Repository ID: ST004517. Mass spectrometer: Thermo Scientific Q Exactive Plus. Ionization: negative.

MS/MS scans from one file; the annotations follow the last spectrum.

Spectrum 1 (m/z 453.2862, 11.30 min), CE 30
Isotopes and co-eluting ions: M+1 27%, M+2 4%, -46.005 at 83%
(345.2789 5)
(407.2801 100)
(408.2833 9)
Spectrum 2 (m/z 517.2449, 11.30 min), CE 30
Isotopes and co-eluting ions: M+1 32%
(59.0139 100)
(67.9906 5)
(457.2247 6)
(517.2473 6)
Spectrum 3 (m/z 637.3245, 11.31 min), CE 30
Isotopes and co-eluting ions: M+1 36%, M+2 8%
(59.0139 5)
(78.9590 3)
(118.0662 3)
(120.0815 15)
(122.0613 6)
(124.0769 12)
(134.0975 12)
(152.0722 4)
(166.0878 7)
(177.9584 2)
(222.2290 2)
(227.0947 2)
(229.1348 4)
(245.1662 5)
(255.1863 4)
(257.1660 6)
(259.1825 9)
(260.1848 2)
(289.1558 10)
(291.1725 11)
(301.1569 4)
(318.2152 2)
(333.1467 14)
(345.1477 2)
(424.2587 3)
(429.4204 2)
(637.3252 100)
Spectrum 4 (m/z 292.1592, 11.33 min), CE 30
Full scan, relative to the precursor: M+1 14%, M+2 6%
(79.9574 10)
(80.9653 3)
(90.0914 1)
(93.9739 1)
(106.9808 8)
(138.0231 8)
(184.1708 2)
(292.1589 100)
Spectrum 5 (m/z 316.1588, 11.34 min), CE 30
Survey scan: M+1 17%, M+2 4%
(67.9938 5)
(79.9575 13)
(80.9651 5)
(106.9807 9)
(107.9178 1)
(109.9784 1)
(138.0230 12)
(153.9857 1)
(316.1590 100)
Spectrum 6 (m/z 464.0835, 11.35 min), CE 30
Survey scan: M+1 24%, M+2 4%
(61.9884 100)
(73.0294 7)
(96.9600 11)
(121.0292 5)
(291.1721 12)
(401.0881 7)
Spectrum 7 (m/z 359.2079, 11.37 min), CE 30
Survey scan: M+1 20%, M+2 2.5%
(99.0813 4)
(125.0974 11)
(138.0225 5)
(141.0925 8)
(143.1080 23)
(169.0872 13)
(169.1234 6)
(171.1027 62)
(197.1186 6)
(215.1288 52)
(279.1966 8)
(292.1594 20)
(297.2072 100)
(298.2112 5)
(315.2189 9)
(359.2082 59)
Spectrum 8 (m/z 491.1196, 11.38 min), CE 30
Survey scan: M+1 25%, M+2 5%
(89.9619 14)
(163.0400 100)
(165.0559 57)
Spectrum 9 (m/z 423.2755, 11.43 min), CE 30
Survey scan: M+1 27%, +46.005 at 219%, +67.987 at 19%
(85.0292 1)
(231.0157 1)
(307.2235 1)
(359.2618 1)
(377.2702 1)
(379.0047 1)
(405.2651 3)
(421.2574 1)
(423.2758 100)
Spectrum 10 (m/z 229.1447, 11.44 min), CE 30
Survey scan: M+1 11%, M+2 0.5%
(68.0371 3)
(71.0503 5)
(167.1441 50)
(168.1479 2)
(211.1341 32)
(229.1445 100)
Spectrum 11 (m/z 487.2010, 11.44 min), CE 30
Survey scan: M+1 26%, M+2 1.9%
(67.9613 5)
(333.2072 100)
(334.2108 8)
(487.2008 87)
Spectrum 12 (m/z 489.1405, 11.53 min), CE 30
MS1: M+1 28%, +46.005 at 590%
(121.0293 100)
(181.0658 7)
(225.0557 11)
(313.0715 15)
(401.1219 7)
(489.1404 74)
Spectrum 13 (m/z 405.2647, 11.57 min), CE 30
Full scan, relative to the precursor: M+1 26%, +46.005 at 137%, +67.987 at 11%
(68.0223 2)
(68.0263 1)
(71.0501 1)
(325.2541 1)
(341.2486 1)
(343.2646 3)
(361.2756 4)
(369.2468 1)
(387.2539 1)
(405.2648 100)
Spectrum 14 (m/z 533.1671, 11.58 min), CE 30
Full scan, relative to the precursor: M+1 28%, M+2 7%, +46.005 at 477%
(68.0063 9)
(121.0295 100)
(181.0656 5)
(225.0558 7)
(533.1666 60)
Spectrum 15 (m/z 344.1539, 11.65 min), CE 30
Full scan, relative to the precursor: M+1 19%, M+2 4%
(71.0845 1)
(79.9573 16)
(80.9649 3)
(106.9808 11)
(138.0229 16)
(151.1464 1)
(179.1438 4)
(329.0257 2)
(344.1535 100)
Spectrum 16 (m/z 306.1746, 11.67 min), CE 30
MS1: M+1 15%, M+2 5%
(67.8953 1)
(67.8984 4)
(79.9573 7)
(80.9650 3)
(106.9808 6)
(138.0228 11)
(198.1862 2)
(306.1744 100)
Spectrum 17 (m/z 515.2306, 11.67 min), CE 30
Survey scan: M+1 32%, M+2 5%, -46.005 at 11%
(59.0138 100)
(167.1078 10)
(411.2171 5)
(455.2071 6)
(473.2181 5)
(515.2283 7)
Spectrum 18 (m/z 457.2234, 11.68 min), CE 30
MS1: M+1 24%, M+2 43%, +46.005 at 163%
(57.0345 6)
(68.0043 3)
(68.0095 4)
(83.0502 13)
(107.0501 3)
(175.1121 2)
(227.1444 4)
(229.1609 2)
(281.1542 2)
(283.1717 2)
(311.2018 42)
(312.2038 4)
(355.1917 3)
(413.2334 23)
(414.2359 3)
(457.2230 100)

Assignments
1 (453.2862): Composition C25H41O7-; not identified further. Class: Steroids and steroid derivatives.
Assigned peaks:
- 407.2801 = C24H39O5-
- 345.2789 = C23H37O2-
2 (517.2449): C28H37O9-; most likely C28H38O9 as [M-H]-. No structure assigned.
Assigned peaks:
- 517.2473 = precursor
- 59.0139 = C2H3O2-
3 (637.3245): C34H45N4O8-; most likely C34H46N4O8 as [M-H]-. No structure assigned. Class: Tetrapyrroles and derivatives.
Assigned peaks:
- 637.3252 = precursor
- 424.2587 = C22H36N2O6-•
- 345.1477 = C21H19N3O2-•
- 289.1558 = C16H21N2O3-
- 257.1660 = C16H21N2O-
- 255.1863 = C17H23N2-
- 245.1662 = C15H21N2O-
- 229.1348 = C14H17N2O-
- 227.0947 = C14H13NO2-•
- 166.0878 = C9H12NO2-
- 152.0722 = C8H10NO2-
- 134.0975 = C9H12N-
- 124.0769 = C7H10NO-
- 122.0613 = C7H8NO-
- 120.0815 = C8H10N-
- 118.0662 = C8H8N-
- 59.0139 = C2H3O2-
4 (292.1592): Composition C13H26NO4S-; not identified further. Class: Fatty Acyls.
Assigned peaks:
- 292.1589 = precursor
- 184.1708 = C11H22NO-
- 138.0231 = C3H8NO3S-
- 106.9808 = C2H3O3S-
- 90.0914 = C4H12NO-
- 80.9653 = HO3S-
5 (316.1588): C15H26NO4S-; most likely C15H27NO4S as [M-H]-. No structure assigned.
Assigned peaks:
- 316.1590 = precursor
- 138.0230 = C3H8NO3S-
- 106.9807 = C2H3O3S-
- 80.9651 = HO3S-
6 (464.0835): Level 4: C20H18NO12-.
Assigned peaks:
- 121.0292 = C7H5O2-
- 73.0294 = C3H5O2-
7 (359.2079): C18H31O7-; most likely C18H32O7 as [M-H]-. No structure assigned.
Assigned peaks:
- 359.2082 = precursor
- 297.2072 = C17H29O4-
- 279.1966 = C17H27O3-
- 215.1288 = C11H19O4-
- 197.1186 = C11H17O3-
- 171.1027 = C9H15O3-
- 169.1234 = C10H17O2-
- 169.0872 = C9H13O3-
- 143.1080 = C8H15O2-
- 141.0925 = C8H13O2-
- 125.0974 = C8H13O-
- 99.0813 = C6H11O-
8 (491.1196): Composition C23H23O12-; not identified further.
Assigned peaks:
- 165.0559 = C9H9O3-
- 163.0400 = C9H7O3-
9 (423.2755): Composition C24H39O6-; not identified further.
Assigned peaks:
- 423.2758 = precursor
- 405.2651 = C24H37O5-
- 377.2702 = C23H37O4-
- 85.0292 = C4H5O2-
10 (229.1447): Composition C12H21O4-; not identified further. Class: Fatty Acyls.
Assigned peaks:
- 229.1445 = precursor
- 211.1341 = C12H19O3-
- 167.1441 = C11H19O-
- 71.0503 = C4H7O-
11 (487.2010): C23H35O9S-; most likely C23H36O9S as [M-H]-. No structure assigned. Class: Prenol lipids.
Assigned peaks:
- 487.2008 = precursor
- 333.2072 = C20H29O4-
12 (489.1405): Composition C24H25O11-; not identified further.
Assigned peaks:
- 489.1404 = precursor
- 313.0715 = C17H13O6-
- 225.0557 = C14H9O3-
- 181.0658 = C13H9O-
- 121.0293 = C7H5O2-
Candidates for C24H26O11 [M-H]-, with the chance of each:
- O=C(OCCO)c1ccc(C(=O)OCCOC(=O)c2ccc(C(=O)OCCOCCO)cc2)cc1, p=13%
- none of these, p=87%
13 (405.2647): C24H37O5-; most likely C24H38O5 as [M-H]-. No structure assigned. Class: Steroids and steroid derivatives.
Assigned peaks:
- 405.2648 = precursor
- 387.2539 = C24H35O4-
- 361.2756 = C23H37O3-
- 343.2646 = C23H35O2-
- 341.2486 = C23H33O2-
- 325.2541 = C23H33O-
- 71.0501 = C4H7O-
14 (533.1671): Composition C26H29O12-; not identified further.
Assigned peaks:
- 533.1666 = precursor
- 225.0558 = C14H9O3-
- 181.0656 = C13H9O-
- 121.0295 = C7H5O2-
15 (344.1539): Ion formula probably C16H26NO5S-.
Assigned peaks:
- 344.1535 = precursor
- 179.1438 = C12H19O-
- 138.0229 = C3H8NO3S-
- 106.9808 = C2H3O3S-
- 80.9649 = HO3S-
16 (306.1746): C14H28NO4S-; most likely C14H29NO4S as [M-H]-. No structure assigned. Class: Fatty Acyls.
Assigned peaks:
- 306.1744 = precursor
- 198.1862 = C12H24NO-
- 138.0228 = C3H8NO3S-
- 106.9808 = C2H3O3S-
- 80.9650 = HO3S-
Candidates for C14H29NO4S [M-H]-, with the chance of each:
- 2-[methyl(undecanoyl)amino]ethanesulfonic acid, CCCCCCCCCCC(=O)N(C)CCS(=O)(=O)O (in silico), p=19%
- none of these, p=81%
17 (515.2306): Composition C28H35O9-; not identified further.
Assigned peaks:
- 515.2283 = precursor
- 473.2181 = C26H33O8-
- 455.2071 = C26H31O7-
- 411.2171 = C25H31O5-
- 167.1078 = C10H15O2-
- 59.0138 = C2H3O2-
18 (457.2234): C26H33O7-; most likely C26H34O7 as [M-H]-. No structure assigned.
Assigned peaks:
- 457.2230 = precursor
- 413.2334 = C25H33O5-
- 355.1917 = C22H27O4-
- 311.2018 = C21H27O2-
- 281.1542 = C19H21O2-
- 227.1444 = C16H19O-
- 175.1121 = C12H15O-
- 107.0501 = C7H7O-
- 83.0502 = C5H7O-
- 57.0345 = C3H5O-
